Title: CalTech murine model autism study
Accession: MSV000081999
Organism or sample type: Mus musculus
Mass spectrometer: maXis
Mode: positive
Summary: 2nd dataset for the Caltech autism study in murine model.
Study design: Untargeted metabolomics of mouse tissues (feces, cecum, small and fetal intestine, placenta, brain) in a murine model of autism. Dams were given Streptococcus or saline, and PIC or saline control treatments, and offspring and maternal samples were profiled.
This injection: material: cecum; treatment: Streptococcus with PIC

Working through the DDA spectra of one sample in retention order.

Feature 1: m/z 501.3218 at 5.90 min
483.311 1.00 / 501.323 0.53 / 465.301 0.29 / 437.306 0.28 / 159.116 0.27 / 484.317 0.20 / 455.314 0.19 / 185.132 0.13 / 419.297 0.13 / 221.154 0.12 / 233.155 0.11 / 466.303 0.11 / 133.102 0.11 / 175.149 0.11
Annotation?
Assigned ions: 483.311 C30H43O5+, 465.301 C30H41O4+, 437.306 C29H41O3+. The ion is C30H45O6+. (p = 1.00)

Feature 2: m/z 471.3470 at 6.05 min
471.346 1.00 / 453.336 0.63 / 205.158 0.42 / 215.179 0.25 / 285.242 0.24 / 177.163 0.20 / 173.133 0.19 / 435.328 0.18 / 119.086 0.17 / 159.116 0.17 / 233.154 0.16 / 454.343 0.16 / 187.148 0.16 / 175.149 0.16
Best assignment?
Fragments: 453.336 C30H45O3+, 215.179 C16H23+, 205.158 C14H21O+. The ion is C30H47O4+. (p = 1.00)

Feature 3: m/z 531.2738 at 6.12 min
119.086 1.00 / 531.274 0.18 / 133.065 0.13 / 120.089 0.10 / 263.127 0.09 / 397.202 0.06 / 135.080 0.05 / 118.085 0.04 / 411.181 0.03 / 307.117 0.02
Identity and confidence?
Unknown.

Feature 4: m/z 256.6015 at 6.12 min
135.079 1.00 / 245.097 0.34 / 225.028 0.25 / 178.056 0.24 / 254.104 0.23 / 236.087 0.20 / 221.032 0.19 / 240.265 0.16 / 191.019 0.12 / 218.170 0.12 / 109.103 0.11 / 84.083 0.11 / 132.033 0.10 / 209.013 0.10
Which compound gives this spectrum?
No annotation.

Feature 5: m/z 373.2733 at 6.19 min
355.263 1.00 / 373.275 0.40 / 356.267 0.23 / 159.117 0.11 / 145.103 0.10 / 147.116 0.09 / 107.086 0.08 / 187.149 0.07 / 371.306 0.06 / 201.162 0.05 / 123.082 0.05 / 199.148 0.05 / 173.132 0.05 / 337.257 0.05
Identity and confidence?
Fragments: 355.263 C24H35O2+, 159.117 C12H15+, 147.116 C11H15+. The ion is C24H37O3+. (p = 0.99)

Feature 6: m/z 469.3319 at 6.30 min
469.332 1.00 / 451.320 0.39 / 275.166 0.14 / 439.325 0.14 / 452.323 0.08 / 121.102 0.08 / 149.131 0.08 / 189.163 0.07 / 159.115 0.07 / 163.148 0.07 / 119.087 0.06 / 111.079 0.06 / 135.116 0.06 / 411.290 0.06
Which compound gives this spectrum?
The ion is C30H45O4+. (p = 1.00)

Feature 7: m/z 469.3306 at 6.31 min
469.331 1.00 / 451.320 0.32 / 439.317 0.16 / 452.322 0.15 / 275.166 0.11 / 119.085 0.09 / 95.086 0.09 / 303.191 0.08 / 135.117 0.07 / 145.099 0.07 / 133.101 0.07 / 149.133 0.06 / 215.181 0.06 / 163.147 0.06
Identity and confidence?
Fragments: 451.320 C30H43O3+, 439.317 C29H43O3+, 275.166 C17H23O3+, 135.117 C10H15+, 119.085 C9H11+, 95.086 C7H11+. The ion is C30H45O4+. (p = 0.99)

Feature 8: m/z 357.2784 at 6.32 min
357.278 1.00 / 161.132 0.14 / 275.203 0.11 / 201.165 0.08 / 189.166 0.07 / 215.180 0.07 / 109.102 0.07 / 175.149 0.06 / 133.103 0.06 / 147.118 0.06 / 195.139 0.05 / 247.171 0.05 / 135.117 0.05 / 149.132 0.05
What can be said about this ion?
The ion is C24H37O2+. (p = 0.99)

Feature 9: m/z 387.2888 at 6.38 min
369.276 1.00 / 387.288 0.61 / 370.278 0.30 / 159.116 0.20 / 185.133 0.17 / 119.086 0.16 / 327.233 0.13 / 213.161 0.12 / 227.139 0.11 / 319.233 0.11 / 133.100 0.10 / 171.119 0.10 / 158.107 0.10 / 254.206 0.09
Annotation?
Peaks explained: 369.276 C25H37O2+, 185.133 C14H17+, 159.116 C12H15+, 119.086 C9H11+. The ion is C25H39O3+. (p = 1.00)

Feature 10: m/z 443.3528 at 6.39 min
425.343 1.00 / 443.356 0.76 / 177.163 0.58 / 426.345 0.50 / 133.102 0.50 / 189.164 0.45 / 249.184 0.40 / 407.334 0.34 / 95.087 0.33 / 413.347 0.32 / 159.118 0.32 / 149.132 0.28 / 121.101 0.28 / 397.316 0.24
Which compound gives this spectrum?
Peaks explained: 425.343 C29H45O2+, 189.164 C14H21+, 177.163 C13H21+, 133.102 C10H13+. The ion is C29H47O3+. (p = 1.00)

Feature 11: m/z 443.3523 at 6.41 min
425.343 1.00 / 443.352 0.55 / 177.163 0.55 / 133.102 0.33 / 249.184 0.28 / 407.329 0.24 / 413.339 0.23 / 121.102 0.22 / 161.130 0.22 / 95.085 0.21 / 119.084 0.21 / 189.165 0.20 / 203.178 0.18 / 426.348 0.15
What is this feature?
Peaks explained: 425.343 C29H45O2+, 177.163 C13H21+, 133.102 C10H13+. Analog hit: ChenoDeoxyCholic acid | CC(CCC(=O)O)C1CCC2C3C(O)CC4CC(O)CCC4(C)C3CCC12C | [M+H-H2O]+ | delta +68.0626 | +C5H8. (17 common, 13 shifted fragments) That gives C29H47O3+. The formula is firmer than the structure.

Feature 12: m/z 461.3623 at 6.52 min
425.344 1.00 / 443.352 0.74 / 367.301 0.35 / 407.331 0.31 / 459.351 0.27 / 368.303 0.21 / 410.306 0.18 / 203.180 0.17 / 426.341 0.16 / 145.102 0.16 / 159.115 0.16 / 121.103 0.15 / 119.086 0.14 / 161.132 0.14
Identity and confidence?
Assigned ions: 443.352 C29H47O3+, 425.344 C29H45O2+, 367.301 C26H39O+. The ion is C29H49O4+. (p = 1.00)

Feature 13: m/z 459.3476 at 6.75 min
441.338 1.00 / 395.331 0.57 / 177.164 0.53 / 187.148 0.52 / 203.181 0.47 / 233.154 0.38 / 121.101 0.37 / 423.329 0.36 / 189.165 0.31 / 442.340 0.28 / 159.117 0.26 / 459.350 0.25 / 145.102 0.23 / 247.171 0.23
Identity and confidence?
C29H47O4+; most likely C29H46O4 as [M+H]+. No structure assigned. (p = 0.81)

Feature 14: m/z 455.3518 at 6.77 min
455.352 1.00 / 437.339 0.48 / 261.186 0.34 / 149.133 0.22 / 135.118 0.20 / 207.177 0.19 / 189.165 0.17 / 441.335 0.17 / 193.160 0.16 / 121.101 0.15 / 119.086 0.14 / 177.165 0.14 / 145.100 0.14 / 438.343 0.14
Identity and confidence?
Fragments: 441.335 C29H45O3+, 437.339 C30H45O2+, 261.186 C17H25O2+, 189.165 C14H21+, 149.133 C11H17+, 135.118 C10H15+. The ion is C30H47O3+. (p = 1.00)

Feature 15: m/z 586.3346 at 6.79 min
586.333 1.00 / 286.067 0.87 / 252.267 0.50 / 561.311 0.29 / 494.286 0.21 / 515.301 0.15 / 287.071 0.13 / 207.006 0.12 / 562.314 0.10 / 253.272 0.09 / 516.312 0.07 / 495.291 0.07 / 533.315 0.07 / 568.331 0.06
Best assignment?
Unknown.

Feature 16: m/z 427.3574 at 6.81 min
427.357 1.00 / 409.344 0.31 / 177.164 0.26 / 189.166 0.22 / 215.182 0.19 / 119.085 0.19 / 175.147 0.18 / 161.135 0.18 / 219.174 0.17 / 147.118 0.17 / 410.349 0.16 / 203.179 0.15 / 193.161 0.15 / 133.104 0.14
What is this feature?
Main product ions: 409.344 C29H45O+, 177.164 C13H21+, 119.085 C9H11+. The ion is C29H47O2+. (p = 1.00)

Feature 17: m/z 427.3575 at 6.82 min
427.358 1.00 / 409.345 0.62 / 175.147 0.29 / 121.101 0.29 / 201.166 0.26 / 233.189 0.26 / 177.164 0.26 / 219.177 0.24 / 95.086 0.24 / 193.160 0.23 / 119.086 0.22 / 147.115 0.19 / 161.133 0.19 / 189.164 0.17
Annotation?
Fragment formulas: 409.345 C29H45O+, 233.189 C16H25O+, 177.164 C13H21+, 175.147 C13H19+, 121.101 C9H13+, 95.086 C7H11+. The ion is C29H47O2+. (p = 0.99).
Structure candidates for C29H46O2 [M+H]+, most likely first: 0.07 CC1C(=O)CCC2(C)C1CCC1(C)C2CCC2C3C4OCC3(CCC4(C)C)CCC21C; 0.05 CC1(C)CCC23CCC4(C)C(CCC5C6(C)CCC(=O)C(C)(C)C6CCC54C)C2C1O3; 0.04 C=C(C)C1CCC2(C=O)CCC3(C)C(CCC4C5(C)CCC(O)C(C)C5CCC43C)C12; 0.03 CC1C(O)CCC2(C)C1CCC1(C)C2CC=C2C3CC(C)(C)CCC3(C=O)CCC21C; 0.81 none of these

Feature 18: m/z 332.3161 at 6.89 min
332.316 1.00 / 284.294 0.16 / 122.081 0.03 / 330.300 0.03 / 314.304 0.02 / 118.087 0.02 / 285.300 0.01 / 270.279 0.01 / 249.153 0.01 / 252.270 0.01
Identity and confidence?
Main product ions: 314.304 C19H40NO2+, 284.294 C18H38NO+, 122.081 C4H12NO3+, 118.087 C5H12NO2+. C19H42NO3+; most likely C19H41NO3 as [M+H]+. No structure assigned. (p = 0.79).
Structure candidates for C19H41NO3 [M+H]+, most likely first: 0.20 CCCCCCCCCCCCCCC[N+]([O-])(CCO)CCO (in silico); 0.80 none of these

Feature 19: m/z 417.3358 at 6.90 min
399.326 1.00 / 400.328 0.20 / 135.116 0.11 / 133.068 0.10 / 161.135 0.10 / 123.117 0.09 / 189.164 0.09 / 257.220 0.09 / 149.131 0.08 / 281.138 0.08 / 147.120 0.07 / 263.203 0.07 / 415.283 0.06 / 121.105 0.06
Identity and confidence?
Assigned ions: 399.326 C27H43O2+, 135.116 C10H15+, 123.117 C9H15+. The ion is C27H45O3+. (p = 1.00).
Structure candidates for C27H44O3 [M+H]+, most likely first: 0.10 Calcitriol, C=C1C(=CC=C2CCCC3(C)C2CCC3C(C)CCCC(C)(C)O)CC(O)CC1O; 0.05 Secalciferol, C=C1CCC(O)CC1=CC=C1CCCC2(C)C1CCC2C(C)CCC(O)C(C)(C)O; 0.04 3-hydroxy-5-cholestenoic acid, CC(CCCC(C)C1CCC2C3CC=C4CC(O)CCC4(C)C3CCC12C)C(=O)O; 0.81 none of these

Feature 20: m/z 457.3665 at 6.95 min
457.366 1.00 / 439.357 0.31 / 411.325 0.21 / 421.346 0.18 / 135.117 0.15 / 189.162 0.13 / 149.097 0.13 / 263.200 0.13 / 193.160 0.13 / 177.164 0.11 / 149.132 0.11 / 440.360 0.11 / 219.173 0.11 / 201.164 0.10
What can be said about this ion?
Fragments: 439.357 C30H47O2+, 411.325 C28H43O2+. The ion is C30H49O3+. (p = 0.99)
